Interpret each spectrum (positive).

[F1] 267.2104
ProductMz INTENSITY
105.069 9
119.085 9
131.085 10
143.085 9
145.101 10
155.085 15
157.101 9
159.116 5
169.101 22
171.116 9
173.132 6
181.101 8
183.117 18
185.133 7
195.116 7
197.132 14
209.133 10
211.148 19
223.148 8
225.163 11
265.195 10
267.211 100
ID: The ion is C20H27+. Retention 597 s.
Assigned peaks: 267.211: C20H27+ (precursor) | 225.163: C17H21+ | 223.148: C17H19+ | 209.133: C16H17+ | 195.116: C15H15+ | 181.101: C14H13+ | 155.085: C12H11+ | 143.085: C11H11+ | 119.085: C9H11+ | 105.069: C8H9+

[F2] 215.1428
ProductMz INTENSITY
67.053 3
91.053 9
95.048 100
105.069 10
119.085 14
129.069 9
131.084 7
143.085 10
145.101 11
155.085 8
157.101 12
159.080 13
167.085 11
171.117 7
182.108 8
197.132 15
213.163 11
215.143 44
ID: The ion is C15H19O+. Retention 597 s.
Assigned peaks: 215.143: C15H19O+ (precursor) | 167.085: C13H11+ | 159.080: C11H11O+ | 155.085: C12H11+ | 143.085: C11H11+ | 129.069: C10H9+ | 119.085: C9H11+ | 105.069: C8H9+ | 95.048: C6H7O+ | 91.053: C7H7+

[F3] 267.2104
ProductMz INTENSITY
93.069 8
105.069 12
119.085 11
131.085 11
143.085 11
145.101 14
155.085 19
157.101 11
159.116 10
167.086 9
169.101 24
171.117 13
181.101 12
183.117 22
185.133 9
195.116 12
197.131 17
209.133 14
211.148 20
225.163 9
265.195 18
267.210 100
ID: The ion is C20H27+. Retention 599 s.
Assigned peaks: 267.210: C20H27+ (precursor) | 225.163: C17H21+ | 209.133: C16H17+ | 195.116: C15H15+ | 181.101: C14H13+ | 167.086: C13H11+ | 155.085: C12H11+ | 143.085: C11H11+ | 119.085: C9H11+ | 105.069: C8H9+ | 93.069: C7H9+

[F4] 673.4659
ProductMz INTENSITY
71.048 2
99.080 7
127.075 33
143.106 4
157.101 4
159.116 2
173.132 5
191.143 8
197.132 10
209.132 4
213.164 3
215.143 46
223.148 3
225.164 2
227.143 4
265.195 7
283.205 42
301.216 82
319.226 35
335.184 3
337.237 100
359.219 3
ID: The ion is C40H65O8+. Retention 599 s.
Assigned peaks: 337.237: C20H33O4+ | 319.226: C20H31O3+ | 301.216: C20H29O2+ | 283.205: C20H27O+ | 265.195: C20H25+ | 215.143: C15H19O+ | 209.132: C16H17+ | 191.143: C13H19O+ | 127.075: C7H11O2+ | 99.080: C6H11O+

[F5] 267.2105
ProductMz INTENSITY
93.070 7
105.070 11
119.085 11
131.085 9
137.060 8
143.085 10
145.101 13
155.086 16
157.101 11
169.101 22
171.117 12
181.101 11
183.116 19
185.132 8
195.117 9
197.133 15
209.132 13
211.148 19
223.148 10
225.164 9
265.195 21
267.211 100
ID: The ion is C20H27+. Retention 601 s.
Assigned peaks: 267.211: C20H27+ (precursor) | 225.164: C17H21+ | 223.148: C17H19+ | 209.132: C16H17+ | 195.117: C15H15+ | 181.101: C14H13+ | 155.086: C12H11+ | 143.085: C11H11+ | 119.085: C9H11+ | 105.070: C8H9+ | 93.070: C7H9+

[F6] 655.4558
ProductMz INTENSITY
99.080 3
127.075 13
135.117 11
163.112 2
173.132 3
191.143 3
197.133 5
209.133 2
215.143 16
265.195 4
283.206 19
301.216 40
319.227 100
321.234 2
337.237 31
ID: The ion is C40H63O7+. Another ion of the same compound would help confirm this. Retention 601 s.
Assigned peaks: 337.237: C20H33O4+ | 319.227: C20H31O3+ | 301.216: C20H29O2+ | 283.206: C20H27O+ | 215.143: C15H19O+ | 127.075: C7H11O2+

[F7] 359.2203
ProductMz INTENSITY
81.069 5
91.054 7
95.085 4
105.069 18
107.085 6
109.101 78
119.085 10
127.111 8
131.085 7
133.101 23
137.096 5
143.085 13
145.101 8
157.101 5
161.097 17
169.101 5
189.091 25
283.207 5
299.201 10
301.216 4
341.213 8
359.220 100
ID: The ion is C22H31O4+. Retention 602 s.
Assigned peaks: 359.220: C22H31O4+ (precursor) | 301.216: C20H29O2+ | 299.201: C20H27O2+ | 189.091: C12H13O2+ | 161.097: C11H13O+ | 143.085: C11H11+ | 137.096: C9H13O+ | 127.111: C8H15O+ | 119.085: C9H11+ | 109.101: C8H13+ | 107.085: C8H11+ | 105.069: C8H9+ | 95.085: C7H11+ | 91.054: C7H7+ | 81.069: C6H9+

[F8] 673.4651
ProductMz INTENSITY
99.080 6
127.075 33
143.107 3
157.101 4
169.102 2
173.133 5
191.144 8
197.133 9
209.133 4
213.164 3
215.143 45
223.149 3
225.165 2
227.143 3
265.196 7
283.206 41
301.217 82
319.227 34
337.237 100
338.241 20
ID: The ion is C40H65O8+. Retention 602 s.
Assigned peaks: 337.237: C20H33O4+ | 319.227: C20H31O3+ | 301.217: C20H29O2+ | 215.143: C15H19O+ | 127.075: C7H11O2+ | 99.080: C6H11O+

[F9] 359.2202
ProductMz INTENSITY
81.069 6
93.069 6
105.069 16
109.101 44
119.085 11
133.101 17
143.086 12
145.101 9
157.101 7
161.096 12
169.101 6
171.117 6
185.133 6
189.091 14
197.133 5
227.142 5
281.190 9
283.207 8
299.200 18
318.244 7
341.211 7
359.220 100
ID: The ion is C22H31O4+. Retention 603 s.
Assigned peaks: 359.220: C22H31O4+ (precursor) | 341.211: C22H29O3+ | 299.200: C20H27O2+ | 281.190: C20H25O+ | 227.142: C16H19O+ | 161.096: C11H13O+ | 143.086: C11H11+ | 119.085: C9H11+ | 109.101: C8H13+ | 105.069: C8H9+ | 93.069: C7H9+ | 81.069: C6H9+

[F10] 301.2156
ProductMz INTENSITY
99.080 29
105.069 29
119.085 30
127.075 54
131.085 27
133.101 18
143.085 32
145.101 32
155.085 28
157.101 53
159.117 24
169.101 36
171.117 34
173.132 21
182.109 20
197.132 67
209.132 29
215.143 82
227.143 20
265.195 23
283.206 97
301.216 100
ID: The ion is C20H29O2+. Possibly an in-source product of F6. Retention 605 s.
Assigned peaks: 301.216: C20H29O2+ (precursor) | 283.206: C20H27O+ | 265.195: C20H25+ | 227.143: C16H19O+ | 215.143: C15H19O+ | 182.109: C14H14+• | 155.085: C12H11+ | 143.085: C11H11+ | 127.075: C7H11O2+ | 119.085: C9H11+ | 105.069: C8H9+ | 99.080: C6H11O+

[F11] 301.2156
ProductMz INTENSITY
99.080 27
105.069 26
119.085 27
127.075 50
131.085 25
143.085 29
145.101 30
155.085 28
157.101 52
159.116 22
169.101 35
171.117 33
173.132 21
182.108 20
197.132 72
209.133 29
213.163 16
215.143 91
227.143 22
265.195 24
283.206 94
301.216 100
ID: The ion is C20H29O2+. Retention 606 s.
Assigned peaks: 301.216: C20H29O2+ (precursor) | 283.206: C20H27O+ | 265.195: C20H25+ | 227.143: C16H19O+ | 215.143: C15H19O+ | 213.163: C16H21+ | 182.108: C14H14+• | 155.085: C12H11+ | 143.085: C11H11+ | 127.075: C7H11O2+ | 119.085: C9H11+ | 105.069: C8H9+ | 99.080: C6H11O+

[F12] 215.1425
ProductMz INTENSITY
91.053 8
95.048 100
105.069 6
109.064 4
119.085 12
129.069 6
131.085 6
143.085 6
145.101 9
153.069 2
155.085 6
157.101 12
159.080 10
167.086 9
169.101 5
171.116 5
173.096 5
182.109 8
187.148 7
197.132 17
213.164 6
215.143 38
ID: The ion is C15H19O+. Retention 606 s.
Assigned peaks: 215.143: C15H19O+ (precursor) | 187.148: C14H19+ | 173.096: C12H13O+ | 167.086: C13H11+ | 159.080: C11H11O+ | 155.085: C12H11+ | 143.085: C11H11+ | 129.069: C10H9+ | 119.085: C9H11+ | 109.064: C7H9O+ | 105.069: C8H9+ | 95.048: C6H7O+ | 91.053: C7H7+

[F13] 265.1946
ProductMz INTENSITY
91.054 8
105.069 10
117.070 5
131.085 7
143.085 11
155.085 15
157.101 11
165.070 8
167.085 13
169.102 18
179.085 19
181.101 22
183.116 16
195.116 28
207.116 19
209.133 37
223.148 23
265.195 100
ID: Best ion formula, uncertain: C20H25+. Possibly an in-source product of F10. Retention 606 s.
Assigned peaks: 265.195: C20H25+ (precursor) | 223.148: C17H19+ | 209.133: C16H17+ | 207.116: C16H15+ | 195.116: C15H15+ | 181.101: C14H13+ | 179.085: C14H11+ | 167.085: C13H11+ | 165.070: C13H9+ | 155.085: C12H11+ | 143.085: C11H11+ | 117.070: C9H9+ | 105.069: C8H9+ | 91.054: C7H7+

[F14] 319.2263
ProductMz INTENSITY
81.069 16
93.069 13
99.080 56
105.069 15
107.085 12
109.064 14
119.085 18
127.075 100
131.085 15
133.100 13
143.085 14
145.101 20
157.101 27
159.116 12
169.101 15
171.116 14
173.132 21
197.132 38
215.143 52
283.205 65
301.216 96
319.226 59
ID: The ion is C20H31O3+. Retention 607 s.
Assigned peaks: 319.226: C20H31O3+ (precursor) | 301.216: C20H29O2+ | 283.205: C20H27O+ | 215.143: C15H19O+ | 143.085: C11H11+ | 127.075: C7H11O2+ | 119.085: C9H11+ | 109.064: C7H9O+ | 107.085: C8H11+ | 105.069: C8H9+ | 99.080: C6H11O+ | 93.069: C7H9+ | 81.069: C6H9+

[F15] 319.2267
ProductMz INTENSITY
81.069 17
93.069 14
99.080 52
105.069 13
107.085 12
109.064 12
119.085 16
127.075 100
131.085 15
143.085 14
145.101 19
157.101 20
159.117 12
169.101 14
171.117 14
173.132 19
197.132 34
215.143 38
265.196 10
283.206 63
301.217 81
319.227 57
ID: The ion is C20H31O3+. Retention 609 s.
Assigned peaks: 319.227: C20H31O3+ (precursor) | 301.217: C20H29O2+ | 283.206: C20H27O+ | 215.143: C15H19O+ | 143.085: C11H11+ | 127.075: C7H11O2+ | 119.085: C9H11+ | 109.064: C7H9O+ | 107.085: C8H11+ | 105.069: C8H9+ | 99.080: C6H11O+ | 93.069: C7H9+ | 81.069: C6H9+

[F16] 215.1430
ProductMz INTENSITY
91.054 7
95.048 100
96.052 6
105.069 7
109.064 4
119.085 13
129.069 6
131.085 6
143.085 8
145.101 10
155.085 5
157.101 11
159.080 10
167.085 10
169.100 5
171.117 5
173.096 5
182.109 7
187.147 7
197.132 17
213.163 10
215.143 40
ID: The ion is C15H19O+. Retention 609 s.
Assigned peaks: 215.143: C15H19O+ (precursor) | 187.147: C14H19+ | 173.096: C12H13O+ | 167.085: C13H11+ | 159.080: C11H11O+ | 155.085: C12H11+ | 143.085: C11H11+ | 129.069: C10H9+ | 119.085: C9H11+ | 105.069: C8H9+ | 95.048: C6H7O+ | 91.054: C7H7+

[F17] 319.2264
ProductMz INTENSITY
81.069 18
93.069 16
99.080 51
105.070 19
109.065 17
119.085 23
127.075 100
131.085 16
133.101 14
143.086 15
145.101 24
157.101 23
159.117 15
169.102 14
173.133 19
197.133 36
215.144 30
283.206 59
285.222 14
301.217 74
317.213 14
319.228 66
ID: The ion is C20H31O3+. Retention 611 s.
Assigned peaks: 319.228: C20H31O3+ (precursor) | 143.086: C11H11+ | 127.075: C7H11O2+ | 119.085: C9H11+ | 109.065: C7H9O+ | 105.070: C8H9+ | 99.080: C6H11O+ | 93.069: C7H9+ | 81.069: C6H9+

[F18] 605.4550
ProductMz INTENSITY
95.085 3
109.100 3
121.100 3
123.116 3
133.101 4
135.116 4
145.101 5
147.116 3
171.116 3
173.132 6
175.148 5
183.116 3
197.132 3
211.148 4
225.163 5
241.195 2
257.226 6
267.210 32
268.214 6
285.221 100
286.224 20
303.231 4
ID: The ion is C40H61O4+. Retention 615 s.
Assigned peaks: 285.221: C20H29O+ | 267.210: C20H27+ | 257.226: C19H29+ | 225.163: C17H21+ | 175.148: C13H19+

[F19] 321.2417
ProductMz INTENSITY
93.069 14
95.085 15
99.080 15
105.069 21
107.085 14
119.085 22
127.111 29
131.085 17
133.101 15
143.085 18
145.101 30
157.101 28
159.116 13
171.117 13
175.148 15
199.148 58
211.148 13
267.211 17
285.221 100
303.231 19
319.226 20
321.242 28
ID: The ion is C20H33O3+. Retention 615 s.
Assigned peaks: 321.242: C20H33O3+ (precursor) | 303.231: C20H31O2+ | 285.221: C20H29O+ | 267.211: C20H27+ | 175.148: C13H19+ | 143.085: C11H11+ | 127.111: C8H15O+ | 119.085: C9H11+ | 107.085: C8H11+ | 105.069: C8H9+ | 99.080: C6H11O+ | 95.085: C7H11+ | 93.069: C7H9+

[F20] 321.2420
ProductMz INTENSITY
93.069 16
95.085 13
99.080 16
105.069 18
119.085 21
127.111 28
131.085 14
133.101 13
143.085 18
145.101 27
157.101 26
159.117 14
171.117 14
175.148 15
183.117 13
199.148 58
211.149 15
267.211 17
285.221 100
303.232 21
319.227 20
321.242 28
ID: The ion is C20H33O3+. Retention 616 s.
Assigned peaks: 321.242: C20H33O3+ (precursor) | 303.232: C20H31O2+ | 285.221: C20H29O+ | 267.211: C20H27+ | 175.148: C13H19+ | 143.085: C11H11+ | 127.111: C8H15O+ | 119.085: C9H11+ | 105.069: C8H9+ | 99.080: C6H11O+ | 95.085: C7H11+ | 93.069: C7H9+

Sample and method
Organism: Dictyota pulchella
Instrument: impact II
Preparation in this study: Organic extracts (MeOH; BuOH and EtOAc fractions of Dichothrix) analyzed by LC-MS/MS on a Bruker impact II.
Dataset: Sea Urchin Feeding studies
Accession: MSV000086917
